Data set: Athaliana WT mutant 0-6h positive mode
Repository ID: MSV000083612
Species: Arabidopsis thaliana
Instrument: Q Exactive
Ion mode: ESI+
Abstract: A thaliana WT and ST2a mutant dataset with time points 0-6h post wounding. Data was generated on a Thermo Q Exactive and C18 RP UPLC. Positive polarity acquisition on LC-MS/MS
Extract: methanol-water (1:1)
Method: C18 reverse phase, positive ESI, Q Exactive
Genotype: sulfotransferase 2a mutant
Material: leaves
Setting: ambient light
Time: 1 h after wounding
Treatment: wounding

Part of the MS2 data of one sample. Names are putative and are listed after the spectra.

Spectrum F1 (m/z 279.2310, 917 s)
[55.018, 7] = C3H3O+
[55.055, 24] = C4H7+
[57.071, 8] = C4H9+
[65.039, 5] = C5H5+
[67.055, 87] = C5H7+
[69.070, 14] = C5H9+
[71.086, 12] = C5H11+
[79.055, 25] = C6H7+
[81.070, 100] = C6H9+
[83.086, 8] = C6H11+
[91.055, 12] = C7H7+
[93.070, 17] = C7H9+
[95.050, 9] = C6H7O+
[95.086, 68] = C7H11+
[97.065, 6] = C6H9O+
[99.081, 8] = C6H11O+
[105.070, 10] = C8H9+
[107.086, 13] = C8H11+
[109.102, 26] = C8H13+
[119.086, 5] = C9H11+
[121.101, 5] = C9H13+
[123.117, 11] = C9H15+
[135.117, 6] = C10H15+
[147.116, 7] = C11H15+
[149.023, 6]
[149.132, 5] = C11H17+
[261.221, 5] = C18H29O+ (H2O lost)
[279.232, 17] = precursor
Spectrum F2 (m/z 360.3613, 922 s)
[56.965, 5]
[58.066, 5] = C3H8N+
[91.055, 30] = C7H7+
[104.062, 4]
[117.070, 12] = C9H9+
[119.086, 100] = C9H11+
[240.268, 9] = C16H34N+
[319.194, 11]
[337.204, 3]
[360.362, 15] = precursor
Spectrum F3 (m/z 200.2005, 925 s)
[55.055, 2] = C4H7+
[55.935, 7]
[57.034, 1] = C3H5O+
[57.071, 14] = C4H9+
[67.055, 1] = C5H7+
[69.070, 2] = C5H9+
[71.050, 1] = C4H7O+
[71.086, 3] = C5H11+
[71.930, 1]
[72.938, 4]
[74.061, 5] = C3H8NO+
[74.097, 1] = C4H12N+
[76.934, 2]
[83.086, 1] = C6H11+
[88.076, 16] = C4H10NO+
[90.948, 1]
[95.086, 1] = C7H11+
[102.092, 10] = C5H12NO+ (C7H14 lost)
[116.107, 2] = C6H14NO+ (C6H12 lost)
[117.960, 3]
[128.951, 5]
[135.945, 2]
[135.970, 1]
[146.961, 3]
[153.956, 1]
[158.961, 2]
[169.977, 1]
[200.201, 100] = precursor
Spectrum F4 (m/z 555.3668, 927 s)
[55.055, 33] = C4H7+
[67.055, 80] = C5H7+
[69.070, 21] = C5H9+
[79.055, 100] = C6H7+
[81.070, 79] = C6H9+
[83.050, 19] = C5H7O+
[91.055, 100] = C7H7+
[93.070, 62] = C7H9+
[95.050, 47] = C6H7O+
[95.086, 36] = C7H11+
[105.070, 69] = C8H9+
[107.049, 17] = C7H7O+
[107.086, 29] = C8H11+
[109.065, 22] = C7H9O+
[117.070, 24] = C9H9+
[119.086, 39] = C9H11+
[121.065, 15] = C8H9O+
[129.070, 20] = C10H9+
[131.086, 23] = C10H11+
[133.101, 25] = C10H13+
[143.085, 16] = C11H11+
[145.101, 23] = C11H13+
[147.117, 34] = C11H15+
[161.132, 16] = C12H17+
[171.117, 21] = C13H15+
[207.138, 17] = C13H19O2+
[257.190, 18]
[275.200, 95] = C18H27O2+
Spectrum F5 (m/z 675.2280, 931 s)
[370.105, 22] = C20H18O7+•
[383.113, 18] = C21H19O7+
[384.121, 33] = C21H20O7+•
[385.129, 30] = C21H21O7+
[397.129, 24] = C22H21O7+
[398.137, 36] = C22H22O7+•
[399.145, 62] = C22H23O7+
[400.152, 57] = C22H24O7+•
[411.145, 14] = C23H23O7+
[412.153, 27] = C23H24O7+•
[413.161, 41] = C23H25O7+
[414.168, 23] = C23H26O7+•
[427.176, 18] = C24H27O7+
[428.183, 11] = C24H28O7+•
[443.135, 12] = C23H23O9+
[444.143, 9]
[455.172, 11] = C25H27O8+
[473.182, 9] = C25H29O9+
[501.177, 18] = C26H29O10+
[516.237, 9]
[539.192, 13] = C29H31O10+
[543.224, 12] = C29H35O10+
[544.232, 30] = C29H36O10+•
[560.226, 14] = C29H36O11+•
[571.219, 74] = C30H35O11+
[572.222, 15]
[588.221, 100] = C30H36O12+•
[629.224, 33] = C32H37O13+ (CH2O2 lost)
Spectrum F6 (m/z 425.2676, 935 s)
[55.055, 90] = C4H7+
[67.055, 52] = C5H7+
[69.034, 18] = C4H5O+
[69.071, 35] = C5H9+
[79.055, 60] = C6H7+
[81.070, 54] = C6H9+
[83.050, 24] = C5H7O+
[83.086, 61] = C6H11+
[91.055, 97] = C7H7+
[93.070, 55] = C7H9+
[95.050, 73] = C6H7O+
[95.086, 39] = C7H11+
[97.065, 30] = C6H9O+
[105.070, 100] = C8H9+
[107.086, 61] = C8H11+
[117.070, 31] = C9H9+
[119.086, 48] = C9H11+
[125.096, 30] = C8H13O+
[128.062, 19] = C10H8+•
[129.070, 31] = C10H9+
[131.086, 32] = C10H11+
[141.070, 20] = C11H9+
[142.078, 34] = C11H10+•
[143.085, 35] = C11H11+
[145.101, 37] = C11H13+
[155.085, 26] = C12H11+
[157.101, 40] = C12H13+
[298.192, 34] = C20H26O2+•
Spectrum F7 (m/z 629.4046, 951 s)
[55.018, 14] = C3H3O+
[55.055, 21] = C4H7+
[67.055, 67] = C5H7+
[69.071, 49] = C5H9+
[79.055, 93] = C6H7+
[81.070, 62] = C6H9+
[91.055, 100] = C7H7+
[93.070, 65] = C7H9+
[95.050, 30] = C6H7O+
[95.086, 38] = C7H11+
[97.065, 18] = C6H9O+
[105.070, 50] = C8H9+
[107.049, 21] = C7H7O+
[107.086, 22] = C8H11+
[109.065, 15] = C7H9O+
[117.070, 23] = C9H9+
[119.086, 47] = C9H11+
[121.101, 41] = C9H13+
[123.081, 14] = C8H11O+
[129.070, 18] = C10H9+
[131.086, 38] = C10H11+
[133.101, 21] = C10H13+
[145.101, 17] = C11H13+
[149.096, 21] = C10H13O+
[199.148, 15] = C15H19+
[275.200, 71] = C18H27O2+
[349.237, 14] = C21H33O4+
[611.394, 33] = C37H55O7+ (H2O lost)
Spectrum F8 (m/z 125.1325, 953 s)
[55.055, 26] = C4H7+ (C5H10 lost)
[56.050, 7]
[57.070, 5] = C4H9+ (C5H8 lost)
[67.055, 4]
[69.070, 100] = C5H9+ (C4H8 lost)
[70.066, 5]
[79.055, 4]
[80.050, 6]
[82.066, 7]
[83.061, 10]
[83.086, 16] = C6H11+ (C3H6 lost)
[84.045, 7]
[84.056, 3]
[84.064, 3]
[84.081, 5]
[97.029, 5]
[97.076, 12]
[107.061, 6]
Spectrum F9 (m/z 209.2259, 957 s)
[55.055, 59] = C4H7+
[57.071, 31] = C4H9+
[59.931, 6]
[67.055, 11] = C5H7+
[67.935, 8]
[69.071, 100] = C5H9+
[71.086, 12] = C5H11+
[79.055, 8]
[81.070, 8] = C6H9+
[83.086, 40] = C6H11+
[84.960, 39]
[85.946, 7]
[95.050, 8]
[97.102, 36] = C7H13+
[105.070, 7]
[107.086, 10]
[111.117, 12] = C8H15+ (C7H14 lost)
[117.960, 67]
[118.968, 43]
[126.972, 6]
[135.970, 17]
[144.959, 7]
[158.986, 13]
[165.070, 8]
[179.086, 23]
[179.106, 10]
[194.109, 13]
[194.130, 9]
Spectrum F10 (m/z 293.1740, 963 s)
[57.071, 100]
[67.055, 15] = C5H7+
[79.055, 15] = C6H7+
[81.070, 15] = C6H9+
[91.055, 25] = C7H7+
[93.070, 19] = C7H9+
[95.086, 14] = C7H11+
[105.070, 28] = C8H9+
[107.086, 29] = C8H11+
[119.086, 38] = C9H11+
[121.101, 31] = C9H13+
[131.086, 16] = C10H11+
[133.101, 32] = C10H13+
[145.101, 41] = C11H13+
[149.096, 75] = C10H13O+
[159.117, 56] = C12H15+
[161.133, 23] = C12H17+
[171.117, 19] = C13H15+
[187.112, 17] = C13H15O+
[191.107, 21] = C12H15O2+
[201.164, 47]
[215.143, 16] = C15H19O+ (C2H6O3 lost)
[219.102, 15] = C13H15O3+ (C4H10O lost)
[229.159, 81] = C16H21O+ (CH2O2 + H2O lost)
[247.169, 68] = C16H23O2+ (CH2O2 lost)
[257.154, 32] = C17H21O2+ (2 H2O lost)
[275.164, 67] = C17H23O3+ (H2O lost)
[293.175, 22] = precursor
Spectrum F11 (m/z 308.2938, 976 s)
[55.055, 63] = C4H7+
[57.034, 19] = C3H5O+
[57.071, 18] = C4H9+
[67.055, 100] = C5H7+
[68.058, 27]
[69.071, 46] = C5H9+
[79.055, 50] = C6H7+
[80.058, 16]
[81.070, 75] = C6H9+
[83.086, 21] = C6H11+
[91.055, 32] = C7H7+
[92.058, 16]
[93.070, 40] = C7H9+
[94.074, 18]
[95.050, 17] = C6H7O+
[95.086, 53] = C7H11+
[97.102, 13] = C7H13+
[105.070, 15] = C8H9+
[107.086, 16] = C8H11+
[109.102, 25] = C8H13+
[119.086, 13] = C9H11+
[121.101, 13] = C9H13+
[133.101, 12] = C10H13+
[135.117, 10] = C10H15+
[192.911, 16]
[220.906, 18]
[273.258, 12] = C20H33+ (H2O + NH3 lost)
[308.295, 32] = precursor
Spectrum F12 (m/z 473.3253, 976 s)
[55.055, 33] = C4H7+
[57.034, 24] = C3H5O+
[67.055, 53] = C5H7+
[69.070, 8] = C5H9+
[79.055, 100] = C6H7+
[81.070, 42] = C6H9+
[83.086, 16] = C6H11+
[91.055, 45] = C7H7+
[93.070, 81] = C7H9+
[95.050, 22] = C6H7O+
[95.086, 23] = C7H11+
[105.070, 28] = C8H9+
[107.086, 13] = C8H11+
[117.070, 10] = C9H9+
[119.086, 13] = C9H11+
[121.101, 45] = C9H13+
[129.070, 14] = C10H9+
[131.086, 21] = C10H11+
[133.101, 15] = C10H13+
[135.117, 8] = C10H15+
[143.086, 12] = C11H11+
[145.101, 16] = C11H13+
[155.086, 8] = C12H11+
[162.065, 9]
[173.132, 8] = C13H17+
[217.017, 13]
[381.280, 9] = C26H37O2+ (C3H8O3 lost)
[473.326, 31] = precursor
Spectrum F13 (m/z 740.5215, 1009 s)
[55.055, 18] = C4H7+
[65.039, 5] = C5H5+
[67.055, 100] = C5H7+
[69.071, 21] = C5H9+
[79.055, 33] = C6H7+
[81.070, 85] = C6H9+
[83.086, 10] = C6H11+
[91.055, 20] = C7H7+
[93.070, 24] = C7H9+
[95.050, 6] = C6H7O+
[95.086, 50] = C7H11+
[97.102, 5] = C7H13+
[105.070, 9] = C8H9+
[107.086, 10] = C8H11+
[109.101, 18] = C8H13+
[119.086, 6] = C9H11+
[121.101, 9] = C9H13+
[123.117, 13] = C9H15+
[133.101, 8] = C10H13+
[135.117, 6] = C10H15+
[137.132, 5] = C10H17+
[147.117, 5] = C11H15+
[161.132, 6] = C12H17+
[184.073, 5]
[263.237, 10] = C18H31O+
[306.279, 10] = C20H36NO+
[337.274, 6] = C21H37O3+
[599.502, 38]
Spectrum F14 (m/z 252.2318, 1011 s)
[55.055, 90] = C4H7+
[57.071, 18] = C4H9+
[67.055, 76] = C5H7+
[69.071, 90] = C5H9+
[79.055, 18] = C6H7+
[81.070, 100] = C6H9+
[83.086, 38] = C6H11+
[91.055, 21] = C7H7+
[93.070, 24] = C7H9+
[95.086, 76] = C7H11+
[97.065, 13] = C6H9O+
[97.102, 19] = C7H13+
[105.070, 16] = C8H9+
[107.086, 15] = C8H11+
[109.102, 44] = C8H13+
[111.081, 11] = C7H11O+
[119.086, 14] = C9H11+
[121.101, 22] = C9H13+
[123.117, 26] = C9H15+
[133.101, 16] = C10H13+
[135.117, 20] = C10H15+
[137.133, 19] = C10H17+
[147.117, 11]
[151.148, 12] = C11H19+
[205.988, 16]
[217.195, 53] = C16H25+ (H2O + NH3 lost)
[235.206, 38] = C16H27O+ (NH3 lost)
[252.232, 31] = precursor
Spectrum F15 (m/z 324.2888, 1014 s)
[55.019, 9] = C3H3O+
[55.055, 29] = C4H7+
[57.034, 8] = C3H5O+
[57.071, 68] = C4H9+
[67.055, 93] = C5H7+
[69.070, 21] = C5H9+
[75.027, 17]
[79.055, 24] = C6H7+
[81.070, 100] = C6H9+
[83.050, 7] = C5H7O+
[83.086, 13] = C6H11+
[91.055, 10] = C7H7+
[93.037, 34]
[93.070, 15] = C7H9+
[95.086, 73] = C7H11+
[105.070, 11] = C8H9+
[107.086, 9] = C8H11+
[109.101, 32] = C8H13+
[116.053, 12]
[119.086, 8] = C9H11+
[121.101, 10] = C9H13+
[123.117, 20] = C9H15+
[127.112, 14] = C8H15O+
[135.117, 8] = C10H15+
[147.117, 16] = C11H15+
[271.242, 8] = C20H31+ (2 H2O + NH3 lost)
[289.252, 9] = C20H33O+ (H2O + NH3 lost)
[307.263, 30]
Spectrum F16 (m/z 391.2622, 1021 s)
[67.055, 30] = C5H7+
[79.055, 48] = C6H7+
[81.070, 45] = C6H9+
[91.055, 76] = C7H7+
[93.070, 51] = C7H9+
[95.050, 64] = C6H7O+
[105.070, 100] = C8H9+
[119.086, 55] = C9H11+
[128.062, 36] = C10H8+•
[131.086, 39] = C10H11+
[141.070, 30] = C11H9+
[142.078, 42] = C11H10+•
[143.085, 40] = C11H11+
[145.101, 45] = C11H13+
[155.085, 36] = C12H11+
[157.101, 47] = C12H13+
[165.070, 36] = C13H9+
[167.086, 44] = C13H11+
[169.101, 51] = C13H13+
[171.117, 37] = C13H15+
[179.086, 37] = C14H11+
[181.101, 41] = C14H13+
[183.117, 41] = C14H15+
[193.101, 38] = C15H13+
[195.117, 48] = C15H15+
[207.117, 37] = C16H15+
[209.132, 33] = C16H17+
[391.263, 36] = precursor
Spectrum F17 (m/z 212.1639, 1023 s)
[55.055, 35] = C4H7+
[67.055, 95] = C5H7+
[69.070, 48] = C5H9+
[79.055, 56] = C6H7+
[81.070, 100] = C6H9+
[83.050, 14] = C5H7O+
[83.086, 28] = C6H11+
[91.055, 44] = C7H7+
[93.070, 86] = C7H9+
[95.050, 12] = C6H7O+
[95.086, 32] = C7H11+
[97.065, 22] = C6H9O+
[105.070, 16] = C8H9+
[107.086, 37] = C8H11+
[109.102, 10] = C8H13+
[111.081, 15] = C7H11O+
[117.070, 20] = C9H9+ (C3H13NO2 lost)
[121.101, 10] = C9H13+ (C3H9NO2 lost)
[131.086, 15] = C10H11+ (C2H11NO2 lost)
[133.101, 20] = C10H13+ (C2H9NO2 lost)
[135.117, 30] = C10H15+ (C2H7NO2 lost)
[149.132, 54] = C11H17+ (CH5NO2 lost)
[159.117, 52] = C12H15+ (2 H2O + NH3 lost)
[166.159, 24] = C11H20N+ (CH2O2 lost)
[167.143, 8] = C11H19O+ (CH3NO lost)
[177.127, 23] = C12H17O+ (H2O + NH3 lost)
[195.138, 17] = C12H19O2+ (NH3 lost)
[212.164, 35] = precursor
Spectrum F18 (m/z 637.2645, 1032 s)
[373.144, 6] = C24H21O4+
[375.161, 4]
[387.160, 9]
[388.168, 5]
[389.175, 8] = C25H25O4+
[401.139, 5]
[401.175, 8] = C26H25O4+
[402.184, 5]
[403.191, 10]
[415.155, 6]
[415.191, 5] = C27H27O4+
[417.171, 10]
[417.207, 7]
[419.223, 7]
[429.171, 6]
[430.179, 4]
[431.186, 9]
[445.202, 12]
[461.160, 4] = C27H25O7+
[475.176, 6]
[490.200, 5] = C27H28N3O6+
[491.208, 6]
[503.207, 4]
[533.254, 8]
[577.244, 93] = C34H33N4O5+ (C2H4O2 lost)
[593.275, 10] = C35H37N4O5+ (CO2 lost)
[605.240, 5] = C35H33N4O6+ (CH4O lost)
[637.265, 100] = precursor
Spectrum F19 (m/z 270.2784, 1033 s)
[53.003, 1]
[55.055, 1]
[56.050, 1] = C3H6N+
[57.071, 26] = C4H9+
[60.045, 6] = C2H6NO+
[67.945, 1]
[71.050, 1] = C4H7O+
[71.086, 5] = C5H11+
[77.979, 1]
[83.086, 1] = C6H11+
[88.076, 1] = C4H10NO+
[97.887, 1]
[99.861, 1]
[102.092, 10] = C5H12NO+
[106.047, 1]
[135.096, 1]
[153.961, 1]
[157.127, 1]
[158.154, 26] = C9H20NO+
[270.279, 100] = precursor
Spectrum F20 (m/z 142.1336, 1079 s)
[55.055, 12] = C4H7+ (C3H9N3 lost)
[56.050, 60] = C3H6N+ (C4H10N2 lost)
[57.045, 16] = C2H5N2+ (C5H11N lost)
[58.066, 16] = C3H8N+ (C4H8N2 lost)
[59.061, 45] = C2H7N2+ (C5H9N lost)
[59.931, 52]
[60.045, 14]
[68.050, 11] = C4H6N+ (C3H10N2 lost)
[70.066, 64] = C4H8N+ (C3H8N2 lost)
[71.061, 16] = C3H7N2+ (C4H9N lost)
[72.081, 17] = C4H10N+ (C3H6N2 lost)
[83.061, 44] = C4H7N2+ (C3H9N lost)
[84.081, 57] = C5H10N+ (C2H6N2 lost)
[85.077, 11] = C4H9N2+ (C3H7N lost)
[96.081, 18] = C6H10N+ (CH6N2 lost)
[97.077, 16] = C5H9N2+ (C2H7N lost)
[98.072, 26] = C4H8N3+ (C3H8 lost)
[99.056, 15]
[99.092, 10] = C5H11N2+ (C2H5N lost)
[100.051, 31]
[100.087, 100] = C4H10N3+ (C3H6 lost)
[101.071, 10]
[111.092, 28] = C6H11N2+ (CH5N lost)
[112.087, 52] = C5H10N3+ (C2H6 lost)
[118.968, 52]
[124.087, 19]
[125.108, 26] = C7H13N2+ (NH3 lost)
[142.134, 52] = precursor
Spectrum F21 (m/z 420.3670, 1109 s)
[57.071, 10] = C4H9+
[71.086, 6] = C5H11+
[79.055, 3]
[81.070, 3]
[89.060, 100]
[91.055, 10] = C7H7+
[93.070, 9] = C7H9+
[105.070, 10] = C8H9+
[107.071, 8] = C4H11O3+
[117.070, 3]
[119.085, 4] = C9H11+
[121.101, 3]
[128.062, 3]
[133.086, 62]
[142.078, 4]
[143.086, 3]
[143.120, 3]
[151.097, 12] = C6H15O4+
[157.101, 4]
[157.170, 3]
[171.138, 3]
[177.112, 11]
[195.123, 75] = C8H19O5+
Spectrum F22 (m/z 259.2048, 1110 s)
[55.055, 25] = C4H7+
[67.055, 22] = C5H7+
[69.070, 36] = C5H9+
[71.050, 24] = C4H7O+
[79.055, 17] = C6H7+
[81.070, 30] = C6H9+
[85.065, 18] = C5H9O+
[91.055, 31] = C7H7+
[93.070, 26] = C7H9+
[95.086, 18] = C7H11+
[105.070, 45] = C8H9+
[107.086, 23] = C8H11+
[119.086, 79] = C9H11+
[121.101, 19] = C9H13+
[122.071, 20]
[123.117, 26] = C9H15+
[131.086, 24] = C10H11+
[133.101, 46] = C10H13+
[145.101, 43] = C11H13+
[147.117, 30] = C11H15+
[159.117, 39] = C12H15+
[161.132, 56] = C12H17+ (C6H10O lost)
[171.117, 27] = C13H15+ (C5H12O lost)
[175.148, 100] = C13H19+ (C5H8O lost)
[185.133, 16] = C14H17+ (C4H10O lost)
[201.164, 35] = C15H21+ (C3H6O lost)
[241.195, 17] = C18H25+ (H2O lost)
[259.205, 68] = precursor

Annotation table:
F1 (279.2310): Composition C18H31O2+; not identified further. Class: Fatty Acyls.
F2 (360.3613): Ion C25H46N+, likely [M]+ of C25H46N; structure open.
Chance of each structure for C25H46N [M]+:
- (4-ethylphenyl)methyl-dimethyl-tetradecylazanium, CCCCCCCCCCCCCC[N+](C)(C)Cc1ccc(CC)cc1 0.49
- Cetalkonium, CCCCCCCCCCCCCCCC[N+](C)(C)Cc1ccccc1 0.13
- not listed 0.38
F3 (200.2005): Ion C12H26NO+, likely [M+H]+ of C12H25NO; structure open.
Chance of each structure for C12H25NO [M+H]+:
- Dodecanamide, CCCCCCCCCCCC(N)=O 0.36
- not listed 0.64
F4 (555.3668): Composition C34H51O6+; not identified further. Confidence 0.98.
F5 (675.2280): Level 4: C33H38O15 | [M+H]+.
F6 (425.2676): Ion C27H37O4+; neutral C27H36O4, RDBE 10; structure open.
F7 (629.4046): Ion C37H57O8+, likely [M+H]+ of C37H56O8; structure open. Confidence 0.75.
F8 (125.1325): Composition C9H17+; not identified further.
F9 (209.2259): Composition C15H29+; not identified further. Confidence 0.98.
F10 (293.1740): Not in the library, but it fragments like parthenolide (C=C1C(=O)OC2C1CCC(C)=CCCC1(C)OC21) offset by +44.0262 = +C2H4O. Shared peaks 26, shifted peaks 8. Likely C17H24O4, observed as [M+H]+. The formula is firmer than the structure.
F11 (308.2938): Composition C20H38NO+; not identified further.
F12 (473.3253): Composition C29H45O5+; not identified further. Confidence 0.96.
F13 (740.5215): Fragments are those of a phosphatidylethanolamine. Mass fits PE 36:4, C41H74NO8P, as [M+H]+.
F14 (252.2318): Composition C16H30NO+; not identified further. Class: Fatty Acyls.
F15 (324.2888): Composition C20H38NO2+; not identified further. Confidence 1.00.
F16 (391.2622): Composition C27H35O2+; not identified further. This ion alone may not settle the call.
F17 (212.1639): Composition C12H22NO2+; not identified further. Confidence 1.00.
Chance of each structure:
- 12-amino-12-oxododecanoic acid, NC(=O)CCCCCCCCCCC(=O)O as [M+H-H2O]+ (in silico) 0.06
- azacyclotridecane-2,13-dione, O=C1CCCCCCCCCCC(=O)N1 as [M+H]+ 0.06
- not listed 0.88
F18 (637.2645): Ion C36H37N4O7+, likely [M+H]+ of C36H36N4O7; structure open. Class: Tetrapyrroles and derivatives.
F19 (270.2784): Ion C17H36NO+, likely [M+H]+ of C17H35NO; structure open. Confidence 0.97.
Chance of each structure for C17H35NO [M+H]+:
- N-(2-ethylhexyl)-3,5,5-trimethylhexanamide, CCCCC(CC)CNC(=O)CC(C)CC(C)(C)C 0.14
- CCCCCCCCNC(=O)CC(C)CC(C)(C)C (in silico) 0.03
- not listed 0.83
F20 (142.1336): Composition C7H16N3+; not identified further.
F21 (420.3670): Composition C23H50NO5+; not identified further. This ion alone may not settle the call.
F22 (259.2048): Composition C18H27O+; not identified further. Class: Prenol lipids.
